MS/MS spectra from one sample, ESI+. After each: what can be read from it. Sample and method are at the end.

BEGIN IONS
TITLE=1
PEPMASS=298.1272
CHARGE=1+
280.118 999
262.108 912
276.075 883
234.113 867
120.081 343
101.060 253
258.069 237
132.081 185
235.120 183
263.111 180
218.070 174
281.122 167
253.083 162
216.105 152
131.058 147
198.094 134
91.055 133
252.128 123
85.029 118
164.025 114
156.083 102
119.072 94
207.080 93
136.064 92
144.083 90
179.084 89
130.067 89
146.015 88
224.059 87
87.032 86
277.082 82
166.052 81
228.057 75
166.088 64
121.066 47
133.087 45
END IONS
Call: Ion C14H20NO6+, likely [M+H]+ of C14H19NO6; structure open. Elutes at 35 s.
Structure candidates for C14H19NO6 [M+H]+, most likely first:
O=C(O)C(Cc1ccccc1)NCC1(O)OCC(O)C1O, p=24%
O=C(O)C(Cc1ccccc1)NCC(=O)C(O)C(O)CO, p=19%
something else, p=57%
Assigned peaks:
85.029 C4H5O2+
91.055 C7H7+
101.060 C5H9O2+
120.081 C8H10N+
132.081 C9H10N+
234.113 C13H16NO3+ (loss of CH2O2 + H2O)
235.120 C13H17NO3+•
262.108 C14H16NO4+ (loss of 2 H2O)
280.118 C14H18NO5+ (loss of H2O)

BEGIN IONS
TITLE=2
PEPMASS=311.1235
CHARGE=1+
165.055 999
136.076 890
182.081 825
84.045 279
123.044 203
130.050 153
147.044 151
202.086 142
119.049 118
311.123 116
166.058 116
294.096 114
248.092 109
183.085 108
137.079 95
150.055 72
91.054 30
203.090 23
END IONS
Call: [M+H]+, C14H18N2O6, NC(CCC(O)=NC(Cc1ccc(O)cc1)C(=O)O)C(=O)O, Glutamyltyrosine [level 2]. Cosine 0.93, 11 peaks. Elutes at 38 s.
Assigned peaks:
84.045 C4H6NO+
119.049 C8H7O+
123.044 C7H7O2+
130.050 C5H8NO3+
136.076 C8H10NO+ tyrosine immonium
147.044 C9H7O2+
165.055 C9H9O3+
182.081 C9H12NO3+
202.086 C12H12NO2+
248.092 C13H14NO4+ (loss of CH5NO2)
294.096 C14H16NO6+ (loss of NH3)
311.123 precursor

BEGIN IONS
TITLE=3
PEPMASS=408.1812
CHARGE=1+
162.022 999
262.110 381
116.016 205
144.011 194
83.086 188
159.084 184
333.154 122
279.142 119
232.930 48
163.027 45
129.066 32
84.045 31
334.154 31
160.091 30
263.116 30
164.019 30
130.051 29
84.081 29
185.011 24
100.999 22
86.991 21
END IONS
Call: Ion C16H30N3O7S+, likely [M+H]+ of C16H29N3O7S; structure open. Likely class: Carboxylic acids and derivatives. Elutes at 111 s.
Structure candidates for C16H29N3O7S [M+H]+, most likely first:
CCCC(CCO)SCC(NC(=O)CCC(N)C(=O)O)C(=O)NCC(=O)O, p=30%
something else, p=70%
Assigned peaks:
83.086 C6H11+
116.016 C4H6NOS+
144.011 C5H6NO2S+
159.084 C8H15OS+
162.022 C5H8NO3S+
262.110 C11H20NO4S+
333.154 C13H23N3O7+•

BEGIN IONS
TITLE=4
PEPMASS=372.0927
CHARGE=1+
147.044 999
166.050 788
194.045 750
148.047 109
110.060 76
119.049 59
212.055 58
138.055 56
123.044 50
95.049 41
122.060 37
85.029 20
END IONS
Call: Ion C15H18NO10+, likely [M+H]+ of C15H17NO10; structure open. Elutes at 117 s.
Structure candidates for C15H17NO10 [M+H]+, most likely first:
COc1ccc2c(c1)OC(OC1OC(CO)C(O)C(O)C1=O)C(=O)N2O (in silico), p=11%
something else, p=89%
Assigned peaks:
95.049 C6H7O+
110.060 C6H8NO+
119.049 C8H7O+
123.044 C7H7O2+
138.055 C7H8NO2+
147.044 C9H7O2+
166.050 C8H8NO3+
194.045 C9H8NO4+
212.055 C9H10NO5+

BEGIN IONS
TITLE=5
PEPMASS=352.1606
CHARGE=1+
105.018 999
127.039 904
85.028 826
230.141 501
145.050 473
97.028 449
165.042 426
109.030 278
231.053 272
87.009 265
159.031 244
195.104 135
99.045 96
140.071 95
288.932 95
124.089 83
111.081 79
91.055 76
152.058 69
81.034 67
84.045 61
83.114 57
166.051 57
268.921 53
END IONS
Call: Ion formula C14H26NO9+; adduct and structure open. Elutes at 133 s.
Assigned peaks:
81.034 C5H5O+
85.028 C4H5O2+
87.009 C3H3O3+
91.055 C7H7+
97.028 C5H5O2+
99.045 C5H7O2+
105.018 C3H5O4+
109.030 C6H5O2+
111.081 C7H11O+
127.039 C6H7O3+
145.050 C6H9O4+
159.031 C9H5NO2+•
165.042 C8H7NO3+•
166.051 C8H8NO3+

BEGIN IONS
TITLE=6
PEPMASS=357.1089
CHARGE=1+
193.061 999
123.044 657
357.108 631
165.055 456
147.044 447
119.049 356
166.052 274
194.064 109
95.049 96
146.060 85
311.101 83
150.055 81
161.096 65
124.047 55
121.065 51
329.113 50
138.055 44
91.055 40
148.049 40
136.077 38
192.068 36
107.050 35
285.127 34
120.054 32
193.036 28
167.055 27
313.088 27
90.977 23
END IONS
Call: Ion C18H17N2O6+, likely [M+H]+ of C18H16N2O6; structure open. Likely class: Carboxylic acids and derivatives. Elutes at 139 s.
Assigned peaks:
95.049 C6H7O+
119.049 C8H7O+
121.065 C8H9O+
123.044 C7H7O2+
138.055 C7H8NO2+
146.060 C9H8NO+
147.044 C9H7O2+
150.055 C8H8NO2+
161.096 C11H13O+
165.055 C9H9O3+
166.052 C11H6N2+•
193.061 C9H9N2O3+
311.101 C17H15N2O4+ (loss of CH2O2)
329.113 C17H17N2O5+ (loss of CO)
357.108 precursor

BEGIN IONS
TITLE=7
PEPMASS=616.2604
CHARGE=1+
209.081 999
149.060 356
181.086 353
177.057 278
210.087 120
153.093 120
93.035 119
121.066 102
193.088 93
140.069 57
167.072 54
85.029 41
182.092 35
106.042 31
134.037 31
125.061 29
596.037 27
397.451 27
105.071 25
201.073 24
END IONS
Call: Ion formula C28H42NO14+; adduct and structure open. Elutes at 145 s.
Assigned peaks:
85.029 C4H5O2+
93.035 C6H5O+
121.066 C8H9O+
149.060 C9H9O2+
177.057 C13H7N+•
181.086 C10H13O3+
209.081 C11H13O4+

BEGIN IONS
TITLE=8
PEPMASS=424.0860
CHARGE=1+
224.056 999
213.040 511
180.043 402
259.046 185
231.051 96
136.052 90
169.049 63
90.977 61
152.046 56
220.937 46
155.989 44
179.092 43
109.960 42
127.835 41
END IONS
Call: Ion C16H19NNaO11+, likely [M+Na]+ of C16H19NO11; structure open. This ion alone may not settle the call. Elutes at 147 s.
Assigned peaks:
152.046 C9H7NNa+
169.049 C8H9O4+
179.092 C7H15O5+
180.043 C10H7NNaO+
213.040 C9H9O6+
224.056 C10H10NO5+
231.051 C9H11O7+
259.046 C10H11O8+

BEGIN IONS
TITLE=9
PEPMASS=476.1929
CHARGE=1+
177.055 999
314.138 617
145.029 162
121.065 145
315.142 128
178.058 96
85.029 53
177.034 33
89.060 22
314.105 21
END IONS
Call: Ion C24H30NO9+, likely [M+H]+ of C24H29NO9; structure open. Elutes at 151 s.
Structure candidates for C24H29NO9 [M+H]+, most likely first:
COc1cc(C=CC(=O)NCCc2ccc(O)cc2)ccc1OC1OC(CO)C(O)C(O)C1O, p=47%
N-feruloyl tyramine-4-O-glucoside, COc1cc(C=CC(=O)NCCc2ccc(OC3OC(CO)C(O)C(O)C3O)cc2)ccc1O, p=30%
something else, p=23%
Assigned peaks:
85.029 C4H5O2+
121.065 C8H9O+
145.029 C9H5O2+
177.055 C10H9O3+
314.138 C18H20NO4+

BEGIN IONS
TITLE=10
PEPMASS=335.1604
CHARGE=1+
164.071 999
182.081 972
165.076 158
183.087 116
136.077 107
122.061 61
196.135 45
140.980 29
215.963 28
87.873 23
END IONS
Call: Ion formula C17H23N2O5+; adduct and structure open. Elutes at 169 s.
Structure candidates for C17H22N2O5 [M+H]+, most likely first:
CC(=O)c1c(C)[nH]c(C(=O)N2CC3COCCC3(C(=O)O)C2)c1C, p=34%
something else, p=66%
Assigned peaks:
122.061 C7H8NO+
136.077 C8H10NO+
164.071 C9H10NO2+
182.081 C9H12NO3+

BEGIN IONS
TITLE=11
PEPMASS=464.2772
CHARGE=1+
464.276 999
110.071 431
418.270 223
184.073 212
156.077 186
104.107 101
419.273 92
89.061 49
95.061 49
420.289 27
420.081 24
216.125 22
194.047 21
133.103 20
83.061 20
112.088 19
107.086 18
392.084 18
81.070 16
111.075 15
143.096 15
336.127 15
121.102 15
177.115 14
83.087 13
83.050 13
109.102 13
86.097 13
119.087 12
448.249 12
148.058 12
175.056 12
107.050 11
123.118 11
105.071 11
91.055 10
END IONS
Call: Lipid: LPC 14:2 (C22H42NO7P, [M+H]+). Elutes at 189 s.
Assigned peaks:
89.061 C4H9O2+
104.107 C5H14NO+
107.086 C8H11+
184.073 C5H15NO4P+
418.270 C21H41NO5P+ (loss of CH2O2)
420.289 C21H43NO5P+ (loss of CO2)
464.276 precursor

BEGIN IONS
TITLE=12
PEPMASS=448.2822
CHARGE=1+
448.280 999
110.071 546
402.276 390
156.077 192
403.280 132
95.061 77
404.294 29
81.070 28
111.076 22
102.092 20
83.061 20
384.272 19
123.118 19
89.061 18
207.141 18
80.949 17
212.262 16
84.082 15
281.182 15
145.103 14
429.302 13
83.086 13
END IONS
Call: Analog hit: *NC(Cc1ncc[nH]1)C(=O)O with * = one 18:3 acyl chain | [M+H]+ | delta +31.9898 | +O2. (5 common, 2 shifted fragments) So [M+H]+ of C24H37N3O5. Treat the relationship as a lead only. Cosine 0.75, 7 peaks. Elutes at 192 s.
Assigned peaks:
83.061 C4H7N2+
95.061 C5H7N2+
110.071 C5H8N3+
156.077 C6H10N3O2+
402.276 C23H36N3O3+ (loss of CH2O2)
448.280 precursor

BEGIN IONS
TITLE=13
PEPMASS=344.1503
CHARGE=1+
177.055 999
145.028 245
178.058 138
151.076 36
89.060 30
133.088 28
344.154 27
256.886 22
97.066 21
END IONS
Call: Ion formula C19H22NO5+; adduct and structure open. Elutes at 192 s.
Assigned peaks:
145.028 C9H5O2+
177.055 C10H9O3+

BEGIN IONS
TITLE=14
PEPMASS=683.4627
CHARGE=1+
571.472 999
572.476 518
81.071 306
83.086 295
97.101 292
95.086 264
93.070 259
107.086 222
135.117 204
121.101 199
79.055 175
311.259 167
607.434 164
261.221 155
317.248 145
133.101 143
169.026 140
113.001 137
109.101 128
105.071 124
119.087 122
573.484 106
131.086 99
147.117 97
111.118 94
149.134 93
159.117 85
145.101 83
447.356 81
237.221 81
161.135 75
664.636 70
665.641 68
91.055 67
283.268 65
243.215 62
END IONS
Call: Ion C38H68O8P+, likely [M+H]+ of C38H67O8P; structure open. Elutes at 343 s.
Structure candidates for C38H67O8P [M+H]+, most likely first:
CCC=CCC=CCC=CCCCCCCCC(=O)OC(COC(=O)CCCCCCCC=CCCCCCC)COP(=O)(O)OC, p=30%
CCC=CCC=CCC=CCCCCCCCCCC(=O)OC(COC(=O)CCCCCCCC=CCCCC)COP(=O)(O)OC, p=3%
CCC=CCC=CCC=CCCCCCCCC(=O)OCC(COP(=O)(O)OC)OC(=O)CCCCCCCC=CCCCCCC (in silico), p=3%
something else, p=64%
Assigned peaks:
79.055 C6H7+
81.071 C6H9+
83.086 C6H11+
91.055 C7H7+
93.070 C7H9+
95.086 C7H11+
97.101 C7H13+
107.086 C8H11+
109.101 C8H13+
121.101 C9H13+
131.086 C10H11+
133.101 C10H13+
135.117 C10H15+
145.101 C11H13+
147.117 C11H15+
159.117 C12H15+
169.026 C4H10O5P+
237.221 C16H29O+
261.221 C18H29O+
311.259 C19H35O3+
317.248 C21H33O2+
571.472 C37H63O4+
607.434 C32H64O8P+ (loss of C6H4)

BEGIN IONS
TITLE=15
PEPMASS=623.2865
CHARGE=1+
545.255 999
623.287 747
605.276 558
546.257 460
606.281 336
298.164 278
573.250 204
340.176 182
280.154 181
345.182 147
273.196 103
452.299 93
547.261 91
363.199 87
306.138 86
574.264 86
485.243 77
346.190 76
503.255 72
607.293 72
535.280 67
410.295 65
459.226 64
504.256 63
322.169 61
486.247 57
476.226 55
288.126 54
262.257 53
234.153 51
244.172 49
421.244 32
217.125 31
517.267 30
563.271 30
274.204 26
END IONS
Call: Ion C36H39N4O6+, likely [M+H]+ of C36H38N4O6; structure open. Elutes at 351 s.
Assigned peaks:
273.196 C17H25N2O+
280.154 C15H22NO4+
340.176 C17H26NO6+
345.182 C19H25N2O4+
346.190 C22H24N3O+
485.243 C30H33N2O4+
503.255 C30H35N2O5+
504.256 C34H34NO3+
545.255 C34H33N4O3+ (loss of C2H6O3)
573.250 C35H33N4O4+ (loss of CH6O2)
605.276 C36H37N4O5+ (loss of H2O)
606.281 C36H38N4O5+•
623.287 precursor

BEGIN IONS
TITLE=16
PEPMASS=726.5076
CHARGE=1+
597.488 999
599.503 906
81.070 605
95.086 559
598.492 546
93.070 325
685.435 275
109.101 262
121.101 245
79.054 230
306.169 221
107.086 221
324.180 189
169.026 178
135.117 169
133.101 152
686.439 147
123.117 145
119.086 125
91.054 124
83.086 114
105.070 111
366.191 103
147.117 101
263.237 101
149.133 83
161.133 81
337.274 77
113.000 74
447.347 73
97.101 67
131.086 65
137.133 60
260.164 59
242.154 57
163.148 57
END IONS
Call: Ion formula C40H73NO8P+; adduct and structure open. Likely class: Glycerophospholipids. Elutes at 353 s.
Assigned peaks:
79.054 C6H7+
81.070 C6H9+
83.086 C6H11+
91.054 C7H7+
93.070 C7H9+
95.086 C7H11+
97.101 C7H13+
105.070 C8H9+
107.086 C8H11+
109.101 C8H13+
113.000 CH6O4P+
119.086 C9H11+
121.101 C9H13+
123.117 C9H15+
131.086 C10H11+
133.101 C10H13+
135.117 C10H15+
137.133 C10H17+
147.117 C11H15+
149.133 C11H17+
161.133 C12H17+
163.148 C12H19+
169.026 C4H10O5P+
242.154 C16H20NO+
260.164 C16H22NO2+
263.237 C18H31O+
306.169 C17H24NO4+
324.180 C17H26NO5+
337.274 C21H37O3+
447.347 C28H47O4+
599.503 C39H67O4+

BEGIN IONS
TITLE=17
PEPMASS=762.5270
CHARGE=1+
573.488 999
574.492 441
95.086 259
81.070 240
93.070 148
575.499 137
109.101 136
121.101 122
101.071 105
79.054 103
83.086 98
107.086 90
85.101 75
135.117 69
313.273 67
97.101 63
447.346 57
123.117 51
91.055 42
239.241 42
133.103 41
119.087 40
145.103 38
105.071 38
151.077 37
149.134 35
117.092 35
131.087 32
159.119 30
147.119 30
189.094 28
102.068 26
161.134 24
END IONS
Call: Ion formula C38H78NNaO10P+; adduct and structure open. This ion alone may not settle the call. Elutes at 362 s.
Assigned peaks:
79.054 C6H7+
81.070 C6H9+
83.086 C6H11+
85.101 C6H13+
91.055 C7H7+
93.070 C7H9+
95.086 C7H11+
97.101 C7H13+
107.086 C8H11+
109.101 C8H13+
121.101 C9H13+
123.117 C9H15+
135.117 C10H15+
313.273 C19H37O3+

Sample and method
Organism: Zea mays
Instrument: Q-Exactive
Preparation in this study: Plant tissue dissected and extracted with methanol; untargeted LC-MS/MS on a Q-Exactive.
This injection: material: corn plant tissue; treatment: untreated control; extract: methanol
Study: Corn-Bacillus Interaction V
Tags: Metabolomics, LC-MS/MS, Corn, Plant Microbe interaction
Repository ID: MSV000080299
